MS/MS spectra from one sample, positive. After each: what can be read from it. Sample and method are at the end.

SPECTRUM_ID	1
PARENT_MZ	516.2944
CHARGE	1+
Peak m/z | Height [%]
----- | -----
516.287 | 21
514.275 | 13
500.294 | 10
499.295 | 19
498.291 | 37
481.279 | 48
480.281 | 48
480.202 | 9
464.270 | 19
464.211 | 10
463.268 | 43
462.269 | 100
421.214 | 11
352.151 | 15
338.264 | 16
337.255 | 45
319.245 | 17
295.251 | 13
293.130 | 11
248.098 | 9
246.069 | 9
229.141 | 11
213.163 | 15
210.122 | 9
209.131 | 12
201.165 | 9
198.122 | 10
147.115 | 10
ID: Ion formula C26H46NO7S+; adduct and structure open. Likely class: Steroids and steroid derivatives. tR 244 s.
Peak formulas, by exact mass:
  498.291: C26H44NO6S+
  480.281: C26H42NO5S+
  462.269: C26H40NO4S+
  248.098: C10H18NO4S+
  213.163: C16H21+
  209.131: C16H17+
  201.165: C15H21+

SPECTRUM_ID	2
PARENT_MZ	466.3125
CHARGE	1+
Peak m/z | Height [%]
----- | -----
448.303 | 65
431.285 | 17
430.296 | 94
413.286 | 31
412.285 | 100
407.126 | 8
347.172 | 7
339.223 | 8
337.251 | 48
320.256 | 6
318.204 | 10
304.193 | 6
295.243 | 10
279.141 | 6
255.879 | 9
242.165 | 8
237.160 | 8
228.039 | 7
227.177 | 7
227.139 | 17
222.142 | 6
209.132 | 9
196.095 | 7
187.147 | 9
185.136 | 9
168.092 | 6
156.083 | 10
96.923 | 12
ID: Ion formula C26H44NO6+; adduct and structure open. Likely class: Steroids and steroid derivatives. tR 263 s.
Peak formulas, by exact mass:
  448.303: C26H42NO5+
  430.296: C26H40NO4+
  412.285: C26H38NO3+
  337.251: C24H33O+
  304.193: C18H26NO3+
  209.132: C16H17+
  156.083: C11H10N+

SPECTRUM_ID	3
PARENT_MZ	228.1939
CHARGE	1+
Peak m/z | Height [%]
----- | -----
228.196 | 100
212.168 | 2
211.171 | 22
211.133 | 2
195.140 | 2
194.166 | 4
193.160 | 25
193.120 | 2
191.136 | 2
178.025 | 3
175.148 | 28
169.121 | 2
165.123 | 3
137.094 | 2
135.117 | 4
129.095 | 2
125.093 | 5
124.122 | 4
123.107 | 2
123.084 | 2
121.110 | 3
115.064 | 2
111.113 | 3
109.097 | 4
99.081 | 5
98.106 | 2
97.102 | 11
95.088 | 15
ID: Ion formula C13H26NO2+; adduct and structure open. tR 275 s.
Peak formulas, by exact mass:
  228.196: C13H26NO2+ precursor
  211.171: C13H23O2+
  193.160: C13H21O+
  175.148: C13H19+
  169.121: C10H17O2+
  135.117: C10H15+
  99.081: C6H11O+
  97.102: C7H13+

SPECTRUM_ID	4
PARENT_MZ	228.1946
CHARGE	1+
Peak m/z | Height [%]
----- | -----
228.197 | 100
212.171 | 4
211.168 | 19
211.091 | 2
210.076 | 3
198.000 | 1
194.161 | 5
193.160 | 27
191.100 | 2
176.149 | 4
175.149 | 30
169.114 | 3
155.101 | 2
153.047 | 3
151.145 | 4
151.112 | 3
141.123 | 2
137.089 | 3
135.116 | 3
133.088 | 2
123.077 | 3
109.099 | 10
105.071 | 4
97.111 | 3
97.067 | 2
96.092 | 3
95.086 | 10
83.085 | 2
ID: Ion formula C13H26NO2+; adduct and structure open. tR 275 s.
Peak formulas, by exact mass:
  228.197: C13H26NO2+ precursor
  211.168: C13H23O2+
  193.160: C13H21O+
  175.149: C13H19+
  151.112: C10H15O+
  135.116: C10H15+
  105.071: C8H9+
  95.086: C7H11+
  83.085: C6H11+

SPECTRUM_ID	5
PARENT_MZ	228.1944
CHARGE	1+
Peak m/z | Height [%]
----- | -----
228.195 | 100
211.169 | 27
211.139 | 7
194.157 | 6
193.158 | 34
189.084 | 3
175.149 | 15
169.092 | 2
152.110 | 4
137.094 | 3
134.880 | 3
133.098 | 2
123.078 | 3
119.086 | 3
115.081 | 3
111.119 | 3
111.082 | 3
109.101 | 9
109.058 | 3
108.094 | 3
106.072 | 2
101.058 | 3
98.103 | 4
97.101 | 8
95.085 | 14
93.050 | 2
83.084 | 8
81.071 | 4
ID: Ion formula C13H26NO2+; adduct and structure open. tR 276 s.
Peak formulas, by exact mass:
  228.195: C13H26NO2+ precursor
  211.169: C13H23O2+
  193.158: C13H21O+
  175.149: C13H19+
  119.086: C9H11+
  111.119: C8H15+
  111.082: C7H11O+
  109.101: C8H13+
  97.101: C7H13+
  95.085: C7H11+
  83.084: C6H11+
  81.071: C6H9+

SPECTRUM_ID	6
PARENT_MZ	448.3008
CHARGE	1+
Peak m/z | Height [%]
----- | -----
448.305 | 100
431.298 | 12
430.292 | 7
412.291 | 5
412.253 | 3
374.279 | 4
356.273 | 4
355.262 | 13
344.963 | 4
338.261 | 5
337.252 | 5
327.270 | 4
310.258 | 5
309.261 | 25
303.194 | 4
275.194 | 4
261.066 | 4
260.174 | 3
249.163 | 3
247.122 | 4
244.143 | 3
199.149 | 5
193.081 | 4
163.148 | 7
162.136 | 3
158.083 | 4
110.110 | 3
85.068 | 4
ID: Ion formula C26H42NO5+; adduct and structure open. Likely class: Steroids and steroid derivatives. tR 279 s.
Peak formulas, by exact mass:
  448.305: C26H42NO5+ precursor
  430.292: C26H40NO4+
  355.262: C24H35O2+
  337.252: C24H33O+
  327.270: C23H35O+
  309.261: C23H33+
  303.194: C19H27O3+
  199.149: C15H19+
  163.148: C12H19+

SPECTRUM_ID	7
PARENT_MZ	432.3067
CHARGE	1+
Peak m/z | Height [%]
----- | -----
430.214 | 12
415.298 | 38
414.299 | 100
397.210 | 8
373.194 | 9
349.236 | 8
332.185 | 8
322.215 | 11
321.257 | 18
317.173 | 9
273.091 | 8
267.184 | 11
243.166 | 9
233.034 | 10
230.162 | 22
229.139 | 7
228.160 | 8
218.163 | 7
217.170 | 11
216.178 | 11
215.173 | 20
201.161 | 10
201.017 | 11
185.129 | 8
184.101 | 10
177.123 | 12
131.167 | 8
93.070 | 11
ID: Ion formula C26H42NO4+; adduct and structure open. tR 296 s.
Peak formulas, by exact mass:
  414.299: C26H40NO3+
  349.236: C21H33O4+
  332.185: C19H26NO4+
  321.257: C24H33+
  317.173: C19H25O4+
  228.160: C12H22NO3+
  93.070: C7H9+

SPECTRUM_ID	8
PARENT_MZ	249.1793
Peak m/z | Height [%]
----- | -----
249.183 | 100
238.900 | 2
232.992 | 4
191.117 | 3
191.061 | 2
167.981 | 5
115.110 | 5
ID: No confident match or formula. tR 315 s.

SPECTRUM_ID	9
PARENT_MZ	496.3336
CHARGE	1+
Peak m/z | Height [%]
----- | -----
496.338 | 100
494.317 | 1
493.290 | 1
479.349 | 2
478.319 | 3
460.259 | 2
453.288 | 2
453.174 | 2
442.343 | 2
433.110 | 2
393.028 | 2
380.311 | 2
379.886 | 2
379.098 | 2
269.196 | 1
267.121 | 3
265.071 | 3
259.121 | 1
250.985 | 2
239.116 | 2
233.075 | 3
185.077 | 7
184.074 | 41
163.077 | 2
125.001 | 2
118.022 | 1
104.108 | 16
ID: Level 3: LPC 16:0 | C24H50NO7P | [M+H]+. tR 355 s.
Peak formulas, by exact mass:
  496.338: C24H51NO7P+ precursor
  163.077: C10H11O2+
  125.001: C2H6O4P+
  104.108: C5H14NO+

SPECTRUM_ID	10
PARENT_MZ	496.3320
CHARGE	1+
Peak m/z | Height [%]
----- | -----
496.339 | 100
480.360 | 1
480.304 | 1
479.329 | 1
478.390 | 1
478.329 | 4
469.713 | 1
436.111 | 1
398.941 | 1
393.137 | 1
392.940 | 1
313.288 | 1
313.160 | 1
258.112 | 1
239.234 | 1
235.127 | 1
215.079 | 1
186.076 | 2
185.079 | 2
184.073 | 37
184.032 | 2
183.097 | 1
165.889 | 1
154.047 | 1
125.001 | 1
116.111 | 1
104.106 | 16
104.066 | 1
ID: Ion formula C24H51NO7P+; adduct and structure open. tR 355 s.
Peak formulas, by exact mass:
  496.339: C24H51NO7P+ precursor
  478.329: C24H49NO6P+
  184.073: C5H15NO4P+
  104.106: C5H14NO+

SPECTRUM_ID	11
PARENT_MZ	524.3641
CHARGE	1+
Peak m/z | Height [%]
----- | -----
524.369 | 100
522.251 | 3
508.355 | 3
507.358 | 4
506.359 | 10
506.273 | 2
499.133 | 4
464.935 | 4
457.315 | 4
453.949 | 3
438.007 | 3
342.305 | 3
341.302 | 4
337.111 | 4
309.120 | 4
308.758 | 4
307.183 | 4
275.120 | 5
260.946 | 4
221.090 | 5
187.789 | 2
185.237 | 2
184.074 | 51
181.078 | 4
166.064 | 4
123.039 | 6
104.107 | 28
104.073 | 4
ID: Ion formula C26H55NO7P+; adduct and structure open. Likely class: Glycerophospholipids. tR 389 s.
Peak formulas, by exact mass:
  524.369: C26H55NO7P+ precursor
  506.359: C26H53NO6P+
  184.074: C5H15NO4P+
  104.107: C5H14NO+

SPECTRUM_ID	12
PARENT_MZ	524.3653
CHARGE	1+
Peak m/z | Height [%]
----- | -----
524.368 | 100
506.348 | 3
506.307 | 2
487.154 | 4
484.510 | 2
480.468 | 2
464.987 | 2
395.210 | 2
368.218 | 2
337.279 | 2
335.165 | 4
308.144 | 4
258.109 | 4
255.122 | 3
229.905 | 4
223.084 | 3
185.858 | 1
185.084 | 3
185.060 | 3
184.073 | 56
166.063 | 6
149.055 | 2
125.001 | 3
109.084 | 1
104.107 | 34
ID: [M+H]+ of LPC 18:0, C26H54NO7P (rule-based lipid annotation). tR 390 s.
Peak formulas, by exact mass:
  524.368: C26H55NO7P+ precursor
  258.109: C8H21NO6P+
  185.060: C12H9O2+
  184.073: C5H15NO4P+
  166.063: C5H13NO3P+
  125.001: C2H6O4P+
  104.107: C5H14NO+

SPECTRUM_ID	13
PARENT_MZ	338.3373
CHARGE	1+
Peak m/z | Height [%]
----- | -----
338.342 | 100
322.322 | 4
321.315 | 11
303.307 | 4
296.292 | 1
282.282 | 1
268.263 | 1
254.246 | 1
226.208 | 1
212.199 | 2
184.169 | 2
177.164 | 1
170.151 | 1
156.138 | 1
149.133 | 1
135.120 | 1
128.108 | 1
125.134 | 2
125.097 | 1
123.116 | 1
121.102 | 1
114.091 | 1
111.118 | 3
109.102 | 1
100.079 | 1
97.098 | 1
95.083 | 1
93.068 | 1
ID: Likely formula C22H43NO ([M+H]+, ion C22H44NO+). Likely class: Fatty Acyls. tR 498 s.
Peak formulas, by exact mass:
  338.342: C22H44NO+ precursor
  321.315: C22H41O+
  303.307: C22H39+
  282.282: C18H36NO+
  268.263: C17H34NO+
  254.246: C16H32NO+
  184.169: C11H22NO+
  177.164: C13H21+
  156.138: C9H18NO+
  149.133: C11H17+
  128.108: C7H14NO+
  125.134: C9H17+
  125.097: C8H13O+
  123.116: C9H15+
  121.102: C9H13+
  114.091: C6H12NO+
  111.118: C8H15+
  109.102: C8H13+

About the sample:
Acquired on: maXis
Study design: Mice with atopic dermatitis model samples grouped G1 to G4 were analysed by LC-MS, alongside cultures of Staphylococcus aureus SA113 extracted with different solvents. Blanks and a standard mix were run for quality control.
Run type: blank
Data set: Staphylococcus aureus SA113 - Mice atopic dermatitis experiments
Tags: atopic dermatitis, Staphylococcus aureus
